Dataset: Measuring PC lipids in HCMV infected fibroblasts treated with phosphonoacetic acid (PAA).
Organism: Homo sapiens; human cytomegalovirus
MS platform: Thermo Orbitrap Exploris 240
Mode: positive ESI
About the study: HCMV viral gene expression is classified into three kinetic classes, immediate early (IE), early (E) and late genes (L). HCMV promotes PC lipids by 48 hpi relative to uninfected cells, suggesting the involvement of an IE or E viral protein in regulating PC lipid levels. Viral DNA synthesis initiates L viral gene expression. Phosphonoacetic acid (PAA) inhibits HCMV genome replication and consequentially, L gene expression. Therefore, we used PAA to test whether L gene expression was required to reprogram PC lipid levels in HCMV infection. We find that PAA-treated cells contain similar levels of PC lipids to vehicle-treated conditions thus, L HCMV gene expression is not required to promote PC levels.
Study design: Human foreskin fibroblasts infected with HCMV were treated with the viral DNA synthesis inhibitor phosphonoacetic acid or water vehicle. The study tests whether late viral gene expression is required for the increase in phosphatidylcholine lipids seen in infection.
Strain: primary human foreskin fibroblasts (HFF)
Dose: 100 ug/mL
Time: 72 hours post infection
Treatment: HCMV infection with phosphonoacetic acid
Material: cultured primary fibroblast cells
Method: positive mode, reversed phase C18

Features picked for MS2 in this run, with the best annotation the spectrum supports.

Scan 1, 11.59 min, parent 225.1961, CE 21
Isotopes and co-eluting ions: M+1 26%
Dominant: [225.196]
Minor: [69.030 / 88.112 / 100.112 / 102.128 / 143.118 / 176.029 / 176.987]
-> C13H24N2O, seen as [M+H]+; assigned to Dicyclohexylurea, O=C(NC1CCCCC1)NC1CCCCC1. Likely class: Organic carbonic acids and derivatives. (p = 0.92).
Candidates for C13H24N2O [M+H]+, with the chance of each: Dicyclohexylurea, O=C(NC1CCCCC1)NC1CCCCC1, p=92%; not listed, p=8%
Assigned peaks: 88.112: C5H14N+ loss of C8H11NO; 100.112: C6H14N+ loss of C7H11NO; 102.128: C6H16N+ loss of C7H9NO; 143.118: C7H15N2O+ loss of C6H10; 225.196: C13H25N2O+ (precursor)

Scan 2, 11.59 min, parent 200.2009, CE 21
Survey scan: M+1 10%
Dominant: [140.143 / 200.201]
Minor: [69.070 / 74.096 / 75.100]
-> The ion is C12H26NO+. (p = 1.00).
Assigned peaks: 140.143: C9H18N+ loss of C3H8O; 200.201: C12H26NO+ (precursor)

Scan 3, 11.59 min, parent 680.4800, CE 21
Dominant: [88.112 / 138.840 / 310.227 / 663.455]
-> The ion is C42H67NO4P+. Another ion of the same compound would help confirm this. (p = 0.93).
Assigned peaks: 663.455: C42H64O4P+ loss of NH3

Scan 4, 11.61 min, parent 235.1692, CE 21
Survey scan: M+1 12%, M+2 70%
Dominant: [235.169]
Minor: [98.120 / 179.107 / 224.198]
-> The ion is C15H23O2+. (p = 0.91).
Assigned peaks: 179.107: C11H15O2+ loss of C4H8; 235.169: C15H23O2+ (precursor)

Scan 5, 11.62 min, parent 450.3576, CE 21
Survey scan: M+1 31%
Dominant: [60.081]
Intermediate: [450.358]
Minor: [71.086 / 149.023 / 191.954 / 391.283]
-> The ion is C27H48NO4+. (p = 0.97).
Assigned peaks: 60.081: C3H10N+; 149.023: C8H5O3+; 391.283: C24H39O4+ loss of C3H9N; 450.358: C27H48NO4+ (precursor)

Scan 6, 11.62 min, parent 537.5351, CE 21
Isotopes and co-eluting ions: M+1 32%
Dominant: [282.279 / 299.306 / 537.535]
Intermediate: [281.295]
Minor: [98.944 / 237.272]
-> The ion is C34H69N2O2+. Likely class: Fatty Acyls. (p = 1.00).
Assigned peaks: 281.295: C18H37N2+; 282.279: C18H36NO+; 299.306: C18H39N2O+; 537.535: C34H69N2O2+ (precursor)

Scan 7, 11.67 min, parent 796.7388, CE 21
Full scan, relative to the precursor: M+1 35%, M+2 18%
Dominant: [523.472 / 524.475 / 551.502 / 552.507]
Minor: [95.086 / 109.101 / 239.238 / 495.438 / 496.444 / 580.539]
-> triacylglycerol; TG 46:0; C49H94O6; [M+NH4]+. Sum composition; the individual chains are not resolved.
Assigned peaks: 95.086: C7H11+; 239.238: C16H31O+; 523.472: C33H63O4+; 551.502: C35H67O4+

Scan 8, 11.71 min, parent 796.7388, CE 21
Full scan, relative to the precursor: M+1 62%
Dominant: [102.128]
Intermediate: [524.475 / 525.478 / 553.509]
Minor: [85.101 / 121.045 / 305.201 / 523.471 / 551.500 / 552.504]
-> The ion is C49H98NO6+. Likely class: Glycerolipids. (p = 0.98).
Assigned peaks: 85.101: C6H13+; 523.471: C33H63O4+

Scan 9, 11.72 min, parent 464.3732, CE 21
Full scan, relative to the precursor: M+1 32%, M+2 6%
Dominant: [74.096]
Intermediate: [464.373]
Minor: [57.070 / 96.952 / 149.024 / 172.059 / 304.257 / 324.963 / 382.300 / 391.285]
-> Tentative composition C28H50NO4+. (p = 0.78).
Assigned peaks: 74.096: C4H12N+; 464.373: C28H50NO4+ (precursor)

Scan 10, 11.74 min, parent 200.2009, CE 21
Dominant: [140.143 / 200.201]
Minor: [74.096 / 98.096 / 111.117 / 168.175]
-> C12H26NO+; most likely C12H25NO as [M+H]+. No structure assigned. (p = 0.88).
Assigned peaks: 140.143: C9H18N+ loss of C3H8O; 200.201: C12H26NO+ (precursor)

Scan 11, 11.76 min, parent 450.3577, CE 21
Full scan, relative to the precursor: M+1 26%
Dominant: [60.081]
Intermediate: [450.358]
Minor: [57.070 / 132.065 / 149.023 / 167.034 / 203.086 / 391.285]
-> The ion is C27H48NO4+. (p = 0.97).
Assigned peaks: 60.081: C3H10N+; 149.023: C8H5O3+; 391.285: C24H39O4+ loss of C3H9N; 450.358: C27H48NO4+ (precursor)

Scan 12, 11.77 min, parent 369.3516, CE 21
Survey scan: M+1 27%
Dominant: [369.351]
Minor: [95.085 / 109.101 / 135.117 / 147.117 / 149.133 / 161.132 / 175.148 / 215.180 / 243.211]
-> The ion is C27H45+. Likely class: Steroids and steroid derivatives. Possibly formed in the source. (p = 1.00).
Assigned peaks: 95.085: C7H11+; 109.101: C8H13+; 135.117: C10H15+; 147.117: C11H15+; 149.133: C11H17+; 161.132: C12H17+; 175.148: C13H19+ loss of C14H26; 215.180: C16H23+ loss of C11H22; 243.211: C18H27+ loss of C9H18; 369.351: C27H45+ (precursor)

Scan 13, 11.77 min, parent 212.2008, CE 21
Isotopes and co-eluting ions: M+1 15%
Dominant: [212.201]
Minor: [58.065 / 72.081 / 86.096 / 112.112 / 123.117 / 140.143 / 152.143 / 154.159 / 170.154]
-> The ion is C13H26NO+. (p = 0.99).
Assigned peaks: 58.065: C3H8N+ loss of C10H18O; 72.081: C4H10N+ loss of C9H16O; 86.096: C5H12N+ loss of C8H14O; 112.112: C7H14N+ loss of C6H12O; 123.117: C9H15+ loss of C4H11NO; 140.143: C9H18N+ loss of C4H8O; 152.143: C10H18N+ loss of C3H8O; 154.159: C10H20N+ loss of C3H6O; 170.154: C10H20NO+ loss of C3H6; 212.201: C13H26NO+ (precursor)

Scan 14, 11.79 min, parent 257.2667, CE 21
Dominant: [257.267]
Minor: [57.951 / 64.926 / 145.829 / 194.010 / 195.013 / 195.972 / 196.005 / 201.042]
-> No annotation.

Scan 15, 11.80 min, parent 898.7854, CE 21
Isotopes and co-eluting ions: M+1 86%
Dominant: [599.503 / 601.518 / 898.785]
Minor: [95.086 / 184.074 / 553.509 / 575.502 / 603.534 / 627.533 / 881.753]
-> [M+NH4]+ of TG 54:5, C57H100O6 (rule-based lipid annotation). Only the total of carbons and double bonds is known.
Assigned peaks: 95.086: C7H11+; 575.502: C37H67O4+; 599.503: C39H67O4+; 601.518: C39H69O4+; 603.534: C39H71O4+; 627.533: C41H71O4+; 898.785: C57H104NO6+ (precursor)

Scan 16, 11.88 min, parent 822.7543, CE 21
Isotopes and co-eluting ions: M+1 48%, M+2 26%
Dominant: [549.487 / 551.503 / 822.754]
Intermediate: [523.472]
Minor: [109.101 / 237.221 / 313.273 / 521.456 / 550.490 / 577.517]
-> Level 3: TG 48:1 | C51H96O6 | [M+NH4]+. Only the total of carbons and double bonds is known.
Assigned peaks: 109.101: C8H13+; 237.221: C16H29O+; 313.273: C19H37O3+; 521.456: C33H61O4+; 523.472: C33H63O4+; 549.487: C35H65O4+; 551.503: C35H67O4+; 822.754: C51H100NO6+ (precursor)

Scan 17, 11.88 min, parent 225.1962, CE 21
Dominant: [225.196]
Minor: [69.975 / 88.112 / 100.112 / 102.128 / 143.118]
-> C13H24N2O, seen as [M+H]+; assigned to Dicyclohexylurea, O=C(NC1CCCCC1)NC1CCCCC1. Likely class: Organic carbonic acids and derivatives. (p = 0.92).
Candidates for C13H24N2O [M+H]+, with the chance of each: Dicyclohexylurea, O=C(NC1CCCCC1)NC1CCCCC1, p=92%; not listed, p=8%
Assigned peaks: 88.112: C5H14N+ loss of C8H11NO; 100.112: C6H14N+ loss of C7H11NO; 102.128: C6H16N+ loss of C7H9NO; 143.118: C7H15N2O+ loss of C6H10; 225.196: C13H25N2O+ (precursor)

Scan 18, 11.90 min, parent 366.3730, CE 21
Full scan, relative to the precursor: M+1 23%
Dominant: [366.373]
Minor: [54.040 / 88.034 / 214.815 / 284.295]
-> The ion is C24H48NO+. (p = 0.92).
Assigned peaks: 284.295: C18H38NO+ loss of C6H10; 366.373: C24H48NO+ (precursor)

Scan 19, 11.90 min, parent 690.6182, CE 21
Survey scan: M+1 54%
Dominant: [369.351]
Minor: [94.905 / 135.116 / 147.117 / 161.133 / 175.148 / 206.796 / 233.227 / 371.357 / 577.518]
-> cholesteryl ester; CE 20:4; C47H76O2; [M+NH4]+. The chain is known only by its carbons and double bonds.
Assigned peaks: 161.133: C12H17+; 369.351: C27H45+

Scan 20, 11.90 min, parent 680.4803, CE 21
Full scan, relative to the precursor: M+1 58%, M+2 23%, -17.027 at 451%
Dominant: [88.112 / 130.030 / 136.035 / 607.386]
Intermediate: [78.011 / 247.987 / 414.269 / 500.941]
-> The ion is C42H67NO4P+. Another ion of the same compound would help confirm this. (p = 0.93)

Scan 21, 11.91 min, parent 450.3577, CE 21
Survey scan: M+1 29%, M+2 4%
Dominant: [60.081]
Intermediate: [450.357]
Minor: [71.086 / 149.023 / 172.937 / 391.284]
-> The ion is C27H48NO4+. (p = 0.97).
Assigned peaks: 60.081: C3H10N+; 149.023: C8H5O3+; 391.284: C24H39O4+ loss of C3H9N; 450.357: C27H48NO4+ (precursor)

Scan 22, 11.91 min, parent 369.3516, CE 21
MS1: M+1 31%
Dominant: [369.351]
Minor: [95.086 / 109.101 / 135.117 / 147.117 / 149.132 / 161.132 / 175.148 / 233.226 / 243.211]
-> The ion is C27H45+. Likely class: Steroids and steroid derivatives. Possibly formed in the source. (p = 1.00).
Assigned peaks: 95.086: C7H11+; 109.101: C8H13+; 135.117: C10H15+; 147.117: C11H15+; 149.132: C11H17+; 161.132: C12H17+; 175.148: C13H19+ loss of C14H26; 233.226: C17H29+ loss of C10H16; 243.211: C18H27+ loss of C9H18; 369.351: C27H45+ (precursor)

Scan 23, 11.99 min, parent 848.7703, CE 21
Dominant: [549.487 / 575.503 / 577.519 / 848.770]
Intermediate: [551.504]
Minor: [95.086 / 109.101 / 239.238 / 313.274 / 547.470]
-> Level 3: TG 50:2 | C53H98O6 | [M+NH4]+. Sum composition; the individual chains are not resolved.
Assigned peaks: 95.086: C7H11+; 109.101: C8H13+; 239.238: C16H31O+; 313.274: C19H37O3+; 549.487: C35H65O4+; 551.504: C35H67O4+; 575.503: C37H67O4+; 577.519: C37H69O4+; 848.770: C53H102NO6+ (precursor)

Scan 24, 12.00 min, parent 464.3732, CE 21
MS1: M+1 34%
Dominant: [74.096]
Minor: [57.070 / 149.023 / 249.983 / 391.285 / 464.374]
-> Tentative composition C28H50NO4+. (p = 0.78).
Assigned peaks: 74.096: C4H12N+; 464.374: C28H50NO4+ (precursor)

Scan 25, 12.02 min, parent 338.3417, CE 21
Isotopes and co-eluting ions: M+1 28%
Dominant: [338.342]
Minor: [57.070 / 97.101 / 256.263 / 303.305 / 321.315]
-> The ion is C22H44NO+. (p = 0.99).
Candidates for C22H43NO [M+H]+, with the chance of each: N-cyclohexylhexadecanamide, CCCCCCCCCCCCCCCC(=O)NC1CCCCC1, p=26%; not listed, p=74%
Assigned peaks: 57.070: C4H9+; 97.101: C7H13+; 256.263: C16H34NO+ loss of C6H10; 303.305: C22H39+ loss of H2O + NH3; 321.315: C22H41O+ loss of NH3; 338.342: C22H44NO+ (precursor)

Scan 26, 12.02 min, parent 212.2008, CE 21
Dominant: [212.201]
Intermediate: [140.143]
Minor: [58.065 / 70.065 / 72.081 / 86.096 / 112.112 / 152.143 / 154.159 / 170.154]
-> The ion is C13H26NO+. (p = 0.99).
Assigned peaks: 58.065: C3H8N+ loss of C10H18O; 70.065: C4H8N+ loss of C9H18O; 72.081: C4H10N+ loss of C9H16O; 86.096: C5H12N+ loss of C8H14O; 112.112: C7H14N+ loss of C6H12O; 140.143: C9H18N+ loss of C4H8O; 152.143: C10H18N+ loss of C3H8O; 154.159: C10H20N+ loss of C3H6O; 170.154: C10H20NO+ loss of C3H6; 212.201: C13H26NO+ (precursor)

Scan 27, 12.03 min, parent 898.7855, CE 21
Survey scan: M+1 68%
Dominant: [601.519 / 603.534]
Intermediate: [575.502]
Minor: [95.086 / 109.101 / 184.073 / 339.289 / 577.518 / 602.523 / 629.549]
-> C57H104NO6+; most likely C57H100O6 as [M+NH4]+. No structure assigned. Likely class: Glycerolipids. (p = 0.97).
Assigned peaks: 95.086: C7H11+; 109.101: C8H13+; 339.289: C21H39O3+; 575.502: C37H67O4+; 577.518: C37H69O4+; 601.519: C39H69O4+; 603.534: C39H71O4+; 629.549: C41H73O4+

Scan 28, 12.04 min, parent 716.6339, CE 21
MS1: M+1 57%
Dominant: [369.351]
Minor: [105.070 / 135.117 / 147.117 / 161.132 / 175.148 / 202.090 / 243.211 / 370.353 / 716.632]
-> [M+NH4]+ of CE 22:5, C49H78O2 (rule-based lipid annotation). Double-bond position and branching are not determined.
Assigned peaks: 147.117: C11H15+; 369.351: C27H45+; 716.632: C49H82NO2+ (precursor)

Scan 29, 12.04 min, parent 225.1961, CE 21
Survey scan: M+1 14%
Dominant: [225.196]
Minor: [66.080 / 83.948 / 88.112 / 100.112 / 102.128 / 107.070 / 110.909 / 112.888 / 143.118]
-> C13H24N2O, seen as [M+H]+; assigned to Dicyclohexylurea, O=C(NC1CCCCC1)NC1CCCCC1. Likely class: Organic carbonic acids and derivatives. (p = 0.91).
Candidates for C13H24N2O [M+H]+, with the chance of each: Dicyclohexylurea, O=C(NC1CCCCC1)NC1CCCCC1, p=91%; not listed, p=9%
Assigned peaks: 88.112: C5H14N+ loss of C8H11NO; 100.112: C6H14N+ loss of C7H11NO; 102.128: C6H16N+ loss of C7H9NO; 143.118: C7H15N2O+ loss of C6H10; 225.196: C13H25N2O+ (precursor)

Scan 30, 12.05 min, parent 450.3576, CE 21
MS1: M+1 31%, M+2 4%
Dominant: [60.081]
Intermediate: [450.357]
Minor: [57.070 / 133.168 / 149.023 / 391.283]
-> The ion is C27H48NO4+. (p = 0.97).
Assigned peaks: 60.081: C3H10N+; 149.023: C8H5O3+; 391.283: C24H39O4+ loss of C3H9N; 450.357: C27H48NO4+ (precursor)

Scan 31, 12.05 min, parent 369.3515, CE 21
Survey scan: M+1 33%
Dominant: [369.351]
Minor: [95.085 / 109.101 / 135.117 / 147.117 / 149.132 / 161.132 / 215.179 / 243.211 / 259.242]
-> The ion is C27H45+. Likely class: Steroids and steroid derivatives. Possibly formed in the source. (p = 1.00).
Assigned peaks: 95.085: C7H11+; 109.101: C8H13+; 135.117: C10H15+; 147.117: C11H15+; 149.132: C11H17+; 161.132: C12H17+; 215.179: C16H23+ loss of C11H22; 243.211: C18H27+ loss of C9H18; 259.242: C19H31+ loss of C8H14; 369.351: C27H45+ (precursor)

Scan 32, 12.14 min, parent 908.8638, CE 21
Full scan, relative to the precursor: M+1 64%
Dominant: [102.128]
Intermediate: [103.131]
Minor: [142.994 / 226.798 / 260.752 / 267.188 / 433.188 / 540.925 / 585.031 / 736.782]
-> The ion is C57H114NO6+. Likely class: Glycerolipids. (p = 1.00)

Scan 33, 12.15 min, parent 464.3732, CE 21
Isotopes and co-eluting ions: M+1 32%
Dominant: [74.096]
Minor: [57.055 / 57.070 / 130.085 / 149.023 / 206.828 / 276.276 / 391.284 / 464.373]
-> Tentative composition C28H50NO4+. (p = 0.78).
Assigned peaks: 74.096: C4H12N+; 464.373: C28H50NO4+ (precursor)

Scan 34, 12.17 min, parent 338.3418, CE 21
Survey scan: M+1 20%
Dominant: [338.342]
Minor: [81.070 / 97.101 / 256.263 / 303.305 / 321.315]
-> The ion is C22H44NO+. (p = 0.99).
Assigned peaks: 81.070: C6H9+; 97.101: C7H13+; 256.263: C16H34NO+ loss of C6H10; 303.305: C22H39+ loss of H2O + NH3; 321.315: C22H41O+ loss of NH3; 338.342: C22H44NO+ (precursor)

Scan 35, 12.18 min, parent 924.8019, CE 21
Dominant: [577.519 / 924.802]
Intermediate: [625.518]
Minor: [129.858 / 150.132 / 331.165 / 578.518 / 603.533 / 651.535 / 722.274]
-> Lipid: TG 56:6 (C59H102O6, [M+NH4]+). Only the total of carbons and double bonds is known.
Assigned peaks: 577.519: C37H69O4+; 603.533: C39H71O4+; 625.518: C41H69O4+; 651.535: C43H71O4+; 924.802: C59H106NO6+ (precursor)

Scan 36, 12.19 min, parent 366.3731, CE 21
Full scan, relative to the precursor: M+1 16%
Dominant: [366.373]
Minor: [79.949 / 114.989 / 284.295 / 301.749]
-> The ion is C24H48NO+. (p = 0.94).
Candidates for C24H47NO [M+H]+, with the chance of each: N-cyclohexyloctadecanamide, CCCCCCCCCCCCCCCCCC(=O)NC1CCCCC1, p=14%; not listed, p=86%
Assigned peaks: 284.295: C18H38NO+ loss of C6H10; 366.373: C24H48NO+ (precursor)

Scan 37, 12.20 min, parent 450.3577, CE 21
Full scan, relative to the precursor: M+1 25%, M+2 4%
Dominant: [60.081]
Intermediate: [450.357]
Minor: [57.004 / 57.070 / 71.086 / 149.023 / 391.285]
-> The ion is C27H48NO4+. (p = 0.97).
Assigned peaks: 60.081: C3H10N+; 391.285: C24H39O4+ loss of C3H9N; 450.357: C27H48NO4+ (precursor)

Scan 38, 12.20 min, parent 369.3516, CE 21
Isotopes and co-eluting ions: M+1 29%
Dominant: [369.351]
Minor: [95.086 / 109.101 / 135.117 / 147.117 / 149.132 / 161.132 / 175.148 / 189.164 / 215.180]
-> The ion is C27H45+. Likely class: Steroids and steroid derivatives. Possibly formed in the source. (p = 1.00).
Assigned peaks: 95.086: C7H11+; 109.101: C8H13+; 135.117: C10H15+; 147.117: C11H15+; 149.132: C11H17+; 161.132: C12H17+; 175.148: C13H19+ loss of C14H26; 189.164: C14H21+ loss of C13H24; 215.180: C16H23+ loss of C11H22; 369.351: C27H45+ (precursor)
